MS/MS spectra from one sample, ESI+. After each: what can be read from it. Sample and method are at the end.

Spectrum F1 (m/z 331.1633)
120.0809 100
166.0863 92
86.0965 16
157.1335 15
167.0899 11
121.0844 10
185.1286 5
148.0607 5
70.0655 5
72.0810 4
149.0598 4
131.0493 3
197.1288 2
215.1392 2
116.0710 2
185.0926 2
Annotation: Best ion formula, uncertain: C18H23N2O4+. Likely class: Carboxylic acids and derivatives. Estimated probability 0.68. Observed at 0.6 min.
Peak formulas, by exact mass: 70.0655 C4H8N+; 86.0965 C5H12N+; 120.0809 C8H10N+; 148.0607 C5H10NO4+ (loss of C13H13N); 157.1335 C8H17N2O+ (loss of C10H6O3); 166.0863 C9H12NO2+ (loss of C9H11NO2); 185.1286 C9H17N2O2+ (loss of C9H6O2)

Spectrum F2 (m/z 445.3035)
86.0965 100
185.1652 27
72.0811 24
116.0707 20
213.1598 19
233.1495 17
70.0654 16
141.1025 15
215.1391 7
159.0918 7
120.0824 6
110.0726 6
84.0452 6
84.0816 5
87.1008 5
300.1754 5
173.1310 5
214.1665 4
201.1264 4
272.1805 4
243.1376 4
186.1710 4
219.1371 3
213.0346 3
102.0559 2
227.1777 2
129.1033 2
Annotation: Likely formula C21H40N4O6 ([M+H]+, ion C21H41N4O6+). Estimated probability 0.97. Observed at 2.1 min.
Peak formulas, by exact mass: 70.0654 C4H8N+; 72.0811 C4H10N+; 84.0452 C4H6NO+; 84.0816 C5H10N+; 86.0965 C5H12N+; 116.0707 C5H10NO2+; 141.1025 C7H13N2O+; 159.0918 C10H11N2+; 185.1652 C10H21N2O+; 213.1598 C11H21N2O2+; 215.1391 C10H19N2O3+; 233.1495 C10H21N2O4+

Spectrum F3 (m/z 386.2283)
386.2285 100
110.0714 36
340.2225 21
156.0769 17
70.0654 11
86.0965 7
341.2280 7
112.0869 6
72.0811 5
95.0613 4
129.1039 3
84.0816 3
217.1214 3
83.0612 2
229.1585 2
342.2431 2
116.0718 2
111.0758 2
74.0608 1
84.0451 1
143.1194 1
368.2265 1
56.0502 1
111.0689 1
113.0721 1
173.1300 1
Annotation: Best ion formula, uncertain: C18H32N3O6+. Estimated probability 0.74. Observed at 1.7 min.
Peak formulas, by exact mass: 70.0654 C4H8N+; 72.0811 C4H10N+; 83.0612 C4H7N2+; 84.0816 C5H10N+; 86.0965 C5H12N+; 95.0613 C5H7N2+; 110.0714 C5H8N3+; 112.0869 C5H10N3+; 156.0769 C6H10N3O2+; 229.1585 C16H21O+ (loss of C2H11N3O5); 340.2225 C17H30N3O4+ (loss of CH2O2); 386.2285 C18H32N3O6+ precursor

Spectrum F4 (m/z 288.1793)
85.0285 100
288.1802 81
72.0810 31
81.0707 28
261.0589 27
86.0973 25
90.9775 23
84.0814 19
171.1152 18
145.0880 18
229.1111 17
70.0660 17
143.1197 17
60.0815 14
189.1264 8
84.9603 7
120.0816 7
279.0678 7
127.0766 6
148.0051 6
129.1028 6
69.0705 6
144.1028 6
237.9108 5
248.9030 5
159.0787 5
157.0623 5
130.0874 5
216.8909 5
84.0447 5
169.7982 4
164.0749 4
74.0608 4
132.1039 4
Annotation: Fragments are those of a acylcarnitine. Mass fits CAR 7:1;O, C14H25NO5, as [M+H]+. The places of the oxygens and of any double bond are not determined. Observed at 1.3 min.
Peak formulas, by exact mass: 60.0815 C3H10N+; 69.0705 C5H9+; 70.0660 C4H8N+; 72.0810 C4H10N+; 74.0608 C3H8NO+; 81.0707 C6H9+; 84.0447 C4H6NO+; 84.0814 C5H10N+; 85.0285 C4H5O2+; 86.0973 C5H12N+; 120.0816 C8H10N+ (loss of C6H16O5); 144.1028 C7H14NO2+ (loss of C7H12O3); 145.0880 C10H11N+•; 288.1802 C14H26NO5+ precursor

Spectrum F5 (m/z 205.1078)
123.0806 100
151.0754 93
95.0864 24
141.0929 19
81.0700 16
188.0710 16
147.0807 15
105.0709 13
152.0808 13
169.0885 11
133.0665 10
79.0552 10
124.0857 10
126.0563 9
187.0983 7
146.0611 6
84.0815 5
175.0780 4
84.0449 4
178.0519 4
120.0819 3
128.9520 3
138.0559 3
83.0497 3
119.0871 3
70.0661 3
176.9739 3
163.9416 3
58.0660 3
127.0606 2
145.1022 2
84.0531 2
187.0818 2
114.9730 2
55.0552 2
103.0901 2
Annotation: Likely formula C9H16O5 ([M+H]+, ion C9H17O5+). Estimated probability 0.98. Observed at 1.9 min.
Peak formulas, by exact mass: 79.0552 C6H7+ (loss of C3H10O5); 81.0700 C6H9+ (loss of C3H8O5); 95.0864 C7H11+ (loss of C2H6O5); 105.0709 C8H9+ (loss of CH8O5); 123.0806 C8H11O+ (loss of CH6O4); 151.0754 C9H11O2+ (loss of 3 H2O)
Chance of each structure for C9H16O5 [M+H]+: 4-hydroxynonanedioic acid, O=C(O)CCCCC(O)CCC(=O)O (0.14); 3-hydroxynonanedioic acid, O=C(O)CCCCCC(O)CC(=O)O (in silico) (0.03); other (0.83)

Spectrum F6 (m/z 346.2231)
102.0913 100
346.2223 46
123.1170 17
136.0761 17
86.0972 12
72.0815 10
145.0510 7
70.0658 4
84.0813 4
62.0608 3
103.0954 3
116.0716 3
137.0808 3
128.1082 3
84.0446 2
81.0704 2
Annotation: Likely formula C17H31NO6 ([M+H]+, ion C17H32NO6+). Estimated probability 0.95. Observed at 1.3 min.
Peak formulas, by exact mass: 70.0658 C4H8N+; 72.0815 C4H10N+; 86.0972 C5H12N+; 102.0913 C5H12NO+; 123.1170 C9H15+; 136.0761 C8H10NO+; 346.2223 C17H32NO6+ precursor
Chance of each structure for C17H31NO6 [M+H]+: CC1(C)CC(OC(=O)CCC(=O)OCCO)CC(C)(C)N1CCO (in silico) (0.16); CC1(C)CC(OCCOC(=O)CCC(=O)O)CC(C)(C)N1CCO (in silico) (0.05); other (0.79)

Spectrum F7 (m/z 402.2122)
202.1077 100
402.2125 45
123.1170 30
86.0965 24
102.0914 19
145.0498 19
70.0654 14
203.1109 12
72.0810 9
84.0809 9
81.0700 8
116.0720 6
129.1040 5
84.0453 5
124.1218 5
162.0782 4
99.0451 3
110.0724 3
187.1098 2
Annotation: Likely formula C19H31NO8 ([M+H]+, ion C19H32NO8+). Estimated probability 0.94. Observed at 1.8 min.
Peak formulas, by exact mass: 70.0654 C4H8N+; 72.0810 C4H10N+; 81.0700 C6H9+; 84.0453 C4H6NO+; 84.0809 C5H10N+; 86.0965 C5H12N+; 102.0914 C5H12NO+; 123.1170 C9H15+; 145.0498 C6H9O4+; 202.1077 C9H16NO4+; 402.2125 C19H32NO8+ precursor
Chance of each structure for C19H31NO8 [M+H]+: CC1(C)CC(OC(=O)CCC(=O)O)CC(C)(C)N1CCOC(=O)CCC(=O)O (in silico) (0.22); other (0.78)

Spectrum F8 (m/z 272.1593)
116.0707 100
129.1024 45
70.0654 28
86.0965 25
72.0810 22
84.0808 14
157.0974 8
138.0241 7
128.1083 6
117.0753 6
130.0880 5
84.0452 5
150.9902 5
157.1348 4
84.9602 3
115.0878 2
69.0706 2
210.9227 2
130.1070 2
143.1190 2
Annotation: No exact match. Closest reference: Valylproline, CC(C)C(N)C(=O)N1CCCC1C(=O)O ([M+H]+ 215.1390), shifted by +57.0215 (+C2H3NO). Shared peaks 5, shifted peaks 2. That gives C12H21N3O4 ([M+H]+). The link is tentative. Observed at 0.8 min.
Peak formulas, by exact mass: 70.0654 C4H8N+; 72.0810 C4H10N+; 84.0452 C4H6NO+ (loss of C8H16N2O3); 84.0808 C5H10N+ (loss of C7H12N2O4); 86.0965 C5H12N+ (loss of C7H10N2O4); 116.0707 C5H10NO2+ (loss of C7H12N2O2); 129.1024 C6H13N2O+ (loss of C6H9NO3)

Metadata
Species: Mus musculus
Mass spectrometer: Q-Exactive
Preparation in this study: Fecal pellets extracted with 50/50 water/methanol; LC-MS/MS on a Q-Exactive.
Material: feces
Treatment: room air control
Dose: 4 weeks
Genotype: LDLR knockout
Setting: On counter
Time: collection 2
Medium: high-fat diet
Extract: 50/50 water/methanol
Latitude and longitude as deposited: 32.84 N, 117.26 W
Cage: 11
Data set: Mouse Fecal Metabolites
Keywords: Mouse, Fecal, Feces
Repository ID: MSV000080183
